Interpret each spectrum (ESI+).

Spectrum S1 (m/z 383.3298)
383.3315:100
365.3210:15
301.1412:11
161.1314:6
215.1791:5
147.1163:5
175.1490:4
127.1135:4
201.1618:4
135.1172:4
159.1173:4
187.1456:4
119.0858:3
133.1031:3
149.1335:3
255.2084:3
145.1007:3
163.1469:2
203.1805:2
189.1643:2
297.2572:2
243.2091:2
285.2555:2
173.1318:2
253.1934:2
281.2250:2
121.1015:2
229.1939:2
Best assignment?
Ion formula C27H43O+; adduct and structure open. Likely class: Steroids and steroid derivatives. Retention 9.5 min.
Peak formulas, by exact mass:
119.0858 C9H11+
121.1015 C9H13+
135.1172 C10H15+
145.1007 C11H13+
147.1163 C11H15+
149.1335 C11H17+
159.1173 C12H15+
161.1314 C12H17+
163.1469 C12H19+
173.1318 C13H17+
175.1490 C13H19+
189.1643 C14H21+
203.1805 C15H23+
215.1791 C16H23+
229.1939 C17H25+
243.2091 C18H27+
253.1934 C19H25+
255.2084 C19H27+
281.2250 C21H29+
285.2555 C21H33+ (C6H10O lost)
297.2572 C22H33+ (C5H10O lost)
365.3210 C27H41+ (H2O lost)
383.3315 C27H43O+ (precursor)
Chance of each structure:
24-oxocholesterol (LMST01010133), CC(C)C(=O)CCC(C)C1CCC2C3CC=C4CC(O)CCC4(C)C3CCC12C as [M+H-H2O]+, p=0.09
CC(C)C(=O)CCC(C)C1CCC2C3CC=C4C=CCCC4(C)C3CCC12C as [M+H]+, p=0.03
none of these, p=0.88

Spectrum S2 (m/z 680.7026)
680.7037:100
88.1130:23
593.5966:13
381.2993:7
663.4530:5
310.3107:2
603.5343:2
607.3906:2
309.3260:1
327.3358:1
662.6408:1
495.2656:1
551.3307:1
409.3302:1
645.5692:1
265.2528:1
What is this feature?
Unknown. Retention 8.4 min.

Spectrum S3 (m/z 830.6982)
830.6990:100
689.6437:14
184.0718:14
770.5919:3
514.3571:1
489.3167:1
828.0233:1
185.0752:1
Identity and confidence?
Level 3: PC O-40:1 | C48H96NO7P | [M+H]+. Sum composition; the individual chains are not resolved. Retention 8.9 min.
Peak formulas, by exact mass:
184.0718 C5H15NO4P+
689.6437 C45H85O4+
830.6990 C48H97NO7P+ (precursor)

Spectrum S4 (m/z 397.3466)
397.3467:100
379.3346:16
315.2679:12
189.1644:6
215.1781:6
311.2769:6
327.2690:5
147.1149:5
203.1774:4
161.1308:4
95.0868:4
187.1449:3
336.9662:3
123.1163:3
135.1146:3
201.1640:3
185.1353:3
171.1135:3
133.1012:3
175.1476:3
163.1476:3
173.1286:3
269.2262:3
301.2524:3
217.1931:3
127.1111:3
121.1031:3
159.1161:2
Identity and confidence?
Ion formula C28H45O+; adduct and structure open. Retention 9.7 min.
Peak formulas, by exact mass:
123.1163 C9H15+
127.1111 C8H15O+
133.1012 C10H13+
159.1161 C12H15+
163.1476 C12H19+
175.1476 C13H19+
189.1644 C14H21+
201.1640 C15H21+
215.1781 C16H23+
217.1931 C16H25+
269.2262 C20H29+
301.2524 C21H33O+ (C7H12 lost)
315.2679 C22H35O+ (C6H10 lost)
327.2690 C23H35O+ (C5H10 lost)
379.3346 C28H43+ (H2O lost)
397.3467 C28H45O+ (precursor)

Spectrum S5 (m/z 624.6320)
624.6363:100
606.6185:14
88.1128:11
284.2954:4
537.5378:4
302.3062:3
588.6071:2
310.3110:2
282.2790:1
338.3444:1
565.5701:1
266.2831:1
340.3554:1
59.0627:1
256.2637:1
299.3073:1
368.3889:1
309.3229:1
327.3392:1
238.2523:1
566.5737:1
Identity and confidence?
[M+H]+ of C40H81NO3. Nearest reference: Cer 40:0;O2; the fit is partial. Class: ceramide. Retention 8.7 min.
Peak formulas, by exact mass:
238.2523 C16H32N+
256.2637 C16H34NO+
266.2831 C18H36N+
284.2954 C18H38NO+
302.3062 C18H40NO2+
340.3554 C22H46NO+
368.3889 C24H50NO+
588.6071 C40H78NO+ (2 H2O lost)
606.6185 C40H80NO2+ (H2O lost)

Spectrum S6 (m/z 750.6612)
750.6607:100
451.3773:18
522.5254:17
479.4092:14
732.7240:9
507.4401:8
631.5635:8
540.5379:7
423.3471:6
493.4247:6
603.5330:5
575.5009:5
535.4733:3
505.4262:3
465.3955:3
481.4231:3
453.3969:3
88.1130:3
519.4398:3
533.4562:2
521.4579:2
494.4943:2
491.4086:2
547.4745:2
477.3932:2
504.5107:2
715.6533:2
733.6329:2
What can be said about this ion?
Ion formula C46H88NO6+; adduct and structure open. Likely class: Glycerolipids. Retention 9.4 min.
Peak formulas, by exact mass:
423.3471 C26H47O4+
451.3773 C28H51O4+
453.3969 C28H53O4+
465.3955 C29H53O4+
477.3932 C30H53O4+
479.4092 C30H55O4+
481.4231 C30H57O4+
491.4086 C31H55O4+
493.4247 C31H57O4+
494.4943 C32H64NO2+
504.5107 C34H66NO+
505.4262 C32H57O4+
507.4401 C32H59O4+
519.4398 C33H59O4+
521.4579 C33H61O4+
522.5254 C34H68NO2+
533.4562 C34H61O4+
535.4733 C34H63O4+
540.5379 C34H70NO3+
547.4745 C35H63O4+
575.5009 C37H67O4+
603.5330 C39H71O4+
631.5635 C41H75O4+
733.6329 C46H85O6+ (NH3 lost)
750.6607 C46H88NO6+ (precursor)

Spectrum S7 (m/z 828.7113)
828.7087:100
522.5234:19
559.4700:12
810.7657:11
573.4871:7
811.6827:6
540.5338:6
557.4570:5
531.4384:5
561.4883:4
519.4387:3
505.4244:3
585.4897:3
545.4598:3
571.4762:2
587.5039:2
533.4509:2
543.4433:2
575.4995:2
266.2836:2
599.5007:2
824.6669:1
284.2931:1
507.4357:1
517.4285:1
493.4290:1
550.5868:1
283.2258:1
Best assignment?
Ion formula C52H94NO6+; adduct and structure open. Likely class: Glycerolipids. Retention 9.7 min.
Peak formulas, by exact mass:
266.2836 C18H36N+
283.2258 C17H31O3+
284.2931 C18H38NO+
505.4244 C32H57O4+
517.4285 C33H57O4+
519.4387 C33H59O4+
522.5234 C34H68NO2+
531.4384 C34H59O4+
540.5338 C34H70NO3+
543.4433 C35H59O4+
545.4598 C35H61O4+
550.5868 C37H76NO+
557.4570 C36H61O4+
559.4700 C36H63O4+
561.4883 C36H65O4+
571.4762 C37H63O4+
573.4871 C37H65O4+
575.4995 C37H67O4+
585.4897 C38H65O4+
587.5039 C38H67O4+
599.5007 C39H67O4+
811.6827 C52H91O6+ (NH3 lost)
828.7087 C52H94NO6+ (precursor)

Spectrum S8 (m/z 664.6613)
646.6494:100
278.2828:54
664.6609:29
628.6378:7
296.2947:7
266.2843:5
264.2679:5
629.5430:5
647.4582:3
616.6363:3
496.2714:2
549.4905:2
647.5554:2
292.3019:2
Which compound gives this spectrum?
Ion C43H86NO3+, likely [M+H]+ of C43H85NO3; structure open. Likely class: Sphingolipids. Retention 9.1 min.
Peak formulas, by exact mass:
264.2679 C18H34N+
266.2843 C18H36N+
278.2828 C19H36N+
296.2947 C19H38NO+
628.6378 C43H82NO+ (2 H2O lost)
646.6494 C43H84NO2+ (H2O lost)
664.6609 C43H86NO3+ (precursor)

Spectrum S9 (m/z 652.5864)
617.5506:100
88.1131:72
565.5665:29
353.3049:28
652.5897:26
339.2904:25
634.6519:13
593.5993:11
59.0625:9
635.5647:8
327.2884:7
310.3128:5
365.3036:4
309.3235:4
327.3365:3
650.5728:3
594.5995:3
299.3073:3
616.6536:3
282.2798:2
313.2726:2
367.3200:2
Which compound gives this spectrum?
Ion formula C40H78NO5+; adduct and structure open. Likely class: Glycerolipids. Retention 8.3 min.
Peak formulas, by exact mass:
327.2884 C20H39O3+
339.2904 C21H39O3+
353.3049 C22H41O3+
365.3036 C23H41O3+
617.5506 C40H73O4+ (H2O + NH3 lost)
635.5647 C40H75O5+ (NH3 lost)
652.5897 C40H78NO5+ (precursor)

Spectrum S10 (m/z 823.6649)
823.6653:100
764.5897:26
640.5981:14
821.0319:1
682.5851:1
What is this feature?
Ion C46H93N2NaO6P+, likely [M+Na]+ of C46H93N2O6P; structure open. Likely class: Sphingolipids. Retention 8.1 min.
Peak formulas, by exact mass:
764.5897 C43H84NNaO6P+ (C3H9N lost)
823.6653 C46H93N2NaO6P+ (precursor)

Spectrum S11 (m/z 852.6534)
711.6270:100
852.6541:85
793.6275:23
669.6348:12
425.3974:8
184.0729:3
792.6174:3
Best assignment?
Ion C49H91NO8P+, likely [M+H]+ of C49H90NO8P; structure open. Likely class: Glycerophospholipids. Retention 8.6 min.
Peak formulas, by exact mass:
425.3974 C27H53O3+
711.6270 C47H83O4+
852.6541 C49H91NO8P+ (precursor)

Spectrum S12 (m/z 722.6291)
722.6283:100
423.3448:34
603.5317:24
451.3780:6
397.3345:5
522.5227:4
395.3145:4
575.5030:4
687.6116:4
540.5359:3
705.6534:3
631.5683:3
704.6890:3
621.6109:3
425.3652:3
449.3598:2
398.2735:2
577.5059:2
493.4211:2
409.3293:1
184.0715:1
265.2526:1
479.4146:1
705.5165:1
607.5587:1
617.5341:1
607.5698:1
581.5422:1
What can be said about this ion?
[M+NH4]+ of TG 41:2, C44H80O6 (rule-based lipid annotation). Retention 9.1 min.
Peak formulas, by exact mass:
395.3145 C24H43O4+
409.3293 C25H45O4+
423.3448 C26H47O4+
425.3652 C26H49O4+
449.3598 C28H49O4+
451.3780 C28H51O4+
493.4211 C31H57O4+
522.5227 C34H68NO2+
540.5359 C34H70NO3+
575.5030 C37H67O4+
603.5317 C39H71O4+
631.5683 C41H75O4+ (C3H9NO2 lost)
722.6283 C44H84NO6+ (precursor)

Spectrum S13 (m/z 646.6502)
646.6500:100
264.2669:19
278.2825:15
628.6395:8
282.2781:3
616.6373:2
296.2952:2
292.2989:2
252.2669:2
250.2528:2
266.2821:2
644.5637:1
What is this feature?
Ion formula C43H84NO2+; adduct and structure open. Likely class: Sphingolipids. Retention 9.1 min.
Peak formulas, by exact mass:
250.2528 C17H32N+
252.2669 C17H34N+
264.2669 C18H34N+
266.2821 C18H36N+
278.2825 C19H36N+
282.2781 C18H36NO+
292.2989 C20H38N+
296.2952 C19H38NO+
616.6373 C42H82NO+ (CH2O lost)
628.6395 C43H82NO+ (H2O lost)
646.6500 C43H84NO2+ (precursor)

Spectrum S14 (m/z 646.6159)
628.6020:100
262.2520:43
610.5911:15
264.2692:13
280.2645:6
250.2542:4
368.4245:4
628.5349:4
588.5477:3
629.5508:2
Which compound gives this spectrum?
Ion C42H80NO3+, likely [M+H]+ of C42H79NO3; structure open. Likely class: Sphingolipids. Retention 8.2 min.
Peak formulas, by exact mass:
250.2542 C17H32N+
262.2520 C18H32N+
264.2692 C18H34N+
280.2645 C18H34NO+
610.5911 C42H76NO+ (2 H2O lost)
628.6020 C42H78NO2+ (H2O lost)

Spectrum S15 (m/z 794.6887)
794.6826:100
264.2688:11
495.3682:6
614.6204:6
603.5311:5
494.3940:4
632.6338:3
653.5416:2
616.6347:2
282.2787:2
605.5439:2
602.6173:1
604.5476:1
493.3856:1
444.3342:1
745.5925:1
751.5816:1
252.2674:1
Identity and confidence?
Ion C48H92NO7+, likely [M+H-H2O]+ of C48H93NO8; structure open. Retention 8.4 min.
Peak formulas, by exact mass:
252.2674 C17H34N+
264.2688 C18H34N+
282.2787 C18H36NO+
444.3342 C24H46NO6+
493.3856 C30H53O5+
495.3682 C29H51O6+
603.5311 C39H71O4+
604.5476 C35H74NO6+
614.6204 C42H80NO+
616.6347 C42H82NO+
632.6338 C42H82NO2+
794.6826 C48H92NO7+ (precursor)

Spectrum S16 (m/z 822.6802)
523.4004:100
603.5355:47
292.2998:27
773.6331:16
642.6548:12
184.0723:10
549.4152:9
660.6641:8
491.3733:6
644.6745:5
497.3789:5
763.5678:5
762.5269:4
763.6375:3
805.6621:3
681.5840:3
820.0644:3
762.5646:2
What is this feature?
Ion formula C49H92NO8+; adduct and structure open. Likely class: Glycerolipids. Retention 8.7 min.
Peak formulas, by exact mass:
292.2998 C20H38N+
491.3733 C30H51O5+
497.3789 C29H53O6+
523.4004 C31H55O6+
549.4152 C33H57O6+
603.5355 C39H71O4+
642.6548 C44H84NO+
644.6745 C44H86NO+
660.6641 C44H86NO2+
773.6331 C48H85O7+ (CH7NO lost)

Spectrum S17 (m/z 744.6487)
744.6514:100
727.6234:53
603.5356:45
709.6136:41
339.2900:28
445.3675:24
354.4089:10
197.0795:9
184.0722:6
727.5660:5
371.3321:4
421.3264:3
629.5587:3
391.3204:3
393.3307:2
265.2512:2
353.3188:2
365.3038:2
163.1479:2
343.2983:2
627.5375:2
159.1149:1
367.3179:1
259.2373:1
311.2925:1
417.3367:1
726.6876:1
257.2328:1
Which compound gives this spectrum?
Lipid: DG 18:1_26:4 (C47H82O5, [M+NH4]+). Retention 8.8 min.
Peak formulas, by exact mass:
197.0795 C10H13O4+
265.2512 C18H33O+
339.2900 C21H39O3+
354.4089 C24H52N+
371.3321 C26H43O+
391.3204 C25H43O3+
445.3675 C29H49O3+
603.5356 C39H71O4+
709.6136 C47H81O4+ (H2O + NH3 lost)
727.6234 C47H83O5+ (NH3 lost)
744.6514 C47H86NO5+ (precursor)

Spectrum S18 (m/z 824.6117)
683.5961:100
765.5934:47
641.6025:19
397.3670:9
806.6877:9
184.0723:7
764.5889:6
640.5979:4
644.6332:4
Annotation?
Ion formula C47H87NO8P+; adduct and structure open. Likely class: Glycerophospholipids. Retention 8.1 min.
Peak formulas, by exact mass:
184.0723 C5H15NO4P+
397.3670 C25H49O3+
644.6332 C43H82NO2+
683.5961 C45H79O4+
764.5889 C45H83NO6P+ (C2H4O2 lost)

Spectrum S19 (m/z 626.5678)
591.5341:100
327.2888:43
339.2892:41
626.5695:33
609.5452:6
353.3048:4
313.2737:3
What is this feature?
Ion C38H76NO5+, likely [M+NH4]+ of C38H72O5; structure open. Likely class: Glycerolipids. Retention 8.2 min.
Peak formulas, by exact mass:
327.2888 C20H39O3+
339.2892 C21H39O3+
591.5341 C38H71O4+ (H2O + NH3 lost)
609.5452 C38H73O5+ (NH3 lost)
626.5695 C38H76NO5+ (precursor)

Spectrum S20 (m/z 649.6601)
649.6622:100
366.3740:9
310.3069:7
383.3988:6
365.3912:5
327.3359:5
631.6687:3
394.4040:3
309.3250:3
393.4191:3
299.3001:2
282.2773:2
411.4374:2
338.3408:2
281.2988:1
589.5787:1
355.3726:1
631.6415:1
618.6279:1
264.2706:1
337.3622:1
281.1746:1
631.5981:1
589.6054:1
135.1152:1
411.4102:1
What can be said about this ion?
Ion C42H85N2O2+, likely [M+H]+ of C42H84N2O2; structure open. Retention 9.2 min.
Peak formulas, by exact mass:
282.2773 C18H36NO+
309.3250 C20H41N2+
327.3359 C20H43N2O+
338.3408 C22H44NO+
365.3912 C24H49N2+
366.3740 C24H48NO+
383.3988 C24H51N2O+
393.4191 C26H53N2+
394.4040 C26H52NO+
589.6054 C39H77N2O+ (C3H8O lost)
649.6622 C42H85N2O2+ (precursor)
Chance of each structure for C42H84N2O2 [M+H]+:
CCCCCCCCCCCCCCCCCCCCCC(=O)NCCNC(=O)CCCCCCCCCCCCCCCCC (in silico), p=0.21
none of these, p=0.79

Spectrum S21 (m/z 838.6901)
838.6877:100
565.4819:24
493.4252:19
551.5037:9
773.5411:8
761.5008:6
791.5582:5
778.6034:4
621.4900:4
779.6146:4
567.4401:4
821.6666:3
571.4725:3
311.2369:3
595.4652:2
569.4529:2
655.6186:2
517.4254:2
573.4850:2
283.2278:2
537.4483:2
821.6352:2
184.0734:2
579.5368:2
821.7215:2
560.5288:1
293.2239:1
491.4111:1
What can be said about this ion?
[M+NH4]+ of TG 50:7, C53H88O6 (rule-based lipid annotation). Retention 9.5 min.
Peak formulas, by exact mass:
283.2278 C17H31O3+
293.2239 C22H29+
311.2369 C22H31O+
491.4111 C31H55O4+
493.4252 C31H57O4+
517.4254 C33H57O4+
537.4483 C33H61O5+
551.5037 C35H67O4+
565.4819 C35H65O5+
567.4401 C37H59O4+
569.4529 C37H61O4+
571.4725 C37H63O4+
573.4850 C37H65O4+
621.4900 C41H65O4+
779.6146 C50H83O6+ (C3H9N lost)
821.6666 C53H89O6+ (NH3 lost)
838.6877 C53H92NO6+ (precursor)

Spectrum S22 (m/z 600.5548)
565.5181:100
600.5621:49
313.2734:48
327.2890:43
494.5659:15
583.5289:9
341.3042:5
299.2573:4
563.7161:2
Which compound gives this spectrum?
[M+NH4]+ of DG 16:0_17:0, C36H70O5 (rule-based lipid annotation). Retention 8.1 min.
Peak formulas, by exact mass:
313.2734 C19H37O3+
327.2890 C20H39O3+
341.3042 C21H41O3+
494.5659 C34H72N+
565.5181 C36H69O4+ (H2O + NH3 lost)
583.5289 C36H71O5+ (NH3 lost)
600.5621 C36H74NO5+ (precursor)

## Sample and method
Organism: Homo sapiens
Run details: material: cells; time: 24 h; strain: Huh7 Lok cell line; method: QTOF positive mode; medium: delipidated serum DMEM; dose: 200 uM; treatment: oleic acid; genotype: empty vector
Title: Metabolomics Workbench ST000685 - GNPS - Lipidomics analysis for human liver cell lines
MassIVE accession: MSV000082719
